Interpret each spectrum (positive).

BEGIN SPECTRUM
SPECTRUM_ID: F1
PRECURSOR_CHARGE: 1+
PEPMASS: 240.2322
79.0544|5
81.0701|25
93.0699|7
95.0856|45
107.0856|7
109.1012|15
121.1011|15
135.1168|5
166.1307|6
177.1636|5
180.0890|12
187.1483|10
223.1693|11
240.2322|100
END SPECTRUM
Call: The ion is C15H30NO+. Observed at 8.6 min.
Fragment ions: 79.0544 C6H7+; 81.0701 C6H9+; 93.0699 C7H9+; 95.0856 C7H11+; 107.0856 C8H11+; 109.1012 C8H13+; 121.1011 C9H13+; 177.1636 C13H21+ (C2H9NO lost); 240.2322 C15H30NO+ (precursor)

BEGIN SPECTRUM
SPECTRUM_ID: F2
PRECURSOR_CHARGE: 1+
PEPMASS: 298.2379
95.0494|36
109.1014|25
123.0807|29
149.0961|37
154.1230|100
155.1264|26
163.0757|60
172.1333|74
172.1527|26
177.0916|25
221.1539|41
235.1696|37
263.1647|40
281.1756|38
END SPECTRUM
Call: The ion is C17H32NO3+. Observed at 8.8 min.
Fragment ions: 95.0494 C6H7O+; 109.1014 C8H13+; 123.0807 C8H11O+; 149.0961 C10H13O+; 154.1230 C9H16NO+; 163.0757 C10H11O2+; 172.1333 C9H18NO2+; 221.1539 C14H21O2+ (C3H11NO lost); 235.1696 C15H23O2+ (C2H9NO lost)

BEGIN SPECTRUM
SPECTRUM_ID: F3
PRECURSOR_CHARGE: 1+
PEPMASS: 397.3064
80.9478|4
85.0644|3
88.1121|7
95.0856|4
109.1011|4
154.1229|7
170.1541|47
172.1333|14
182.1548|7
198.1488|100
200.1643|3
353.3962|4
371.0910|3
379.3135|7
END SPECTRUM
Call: Likely formula C22H40N2O4 ([M+H]+, ion C22H41N2O4+). Observed at 9.0 min.
Candidates for C22H40N2O4 [M+H]+, with the chance of each: CC(C)NC(CCC(=O)NC(CCC(=O)C(C)C)C(=O)C(C)C)C(=O)C(C)C 0.21; not listed 0.79
Fragment ions: 88.1121 C5H14N+; 95.0856 C7H11+; 109.1011 C8H13+; 154.1229 C9H16NO+; 170.1541 C10H20NO+; 172.1333 C9H18NO2+; 182.1548 C11H20NO+; 198.1488 C11H20NO2+

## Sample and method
Source given for the study: environmental samples
Mass spectrometer: Q Exactive
This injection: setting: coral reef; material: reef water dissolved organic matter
Project: Moorea2021 Diel PearlJam Recharge
MassIVE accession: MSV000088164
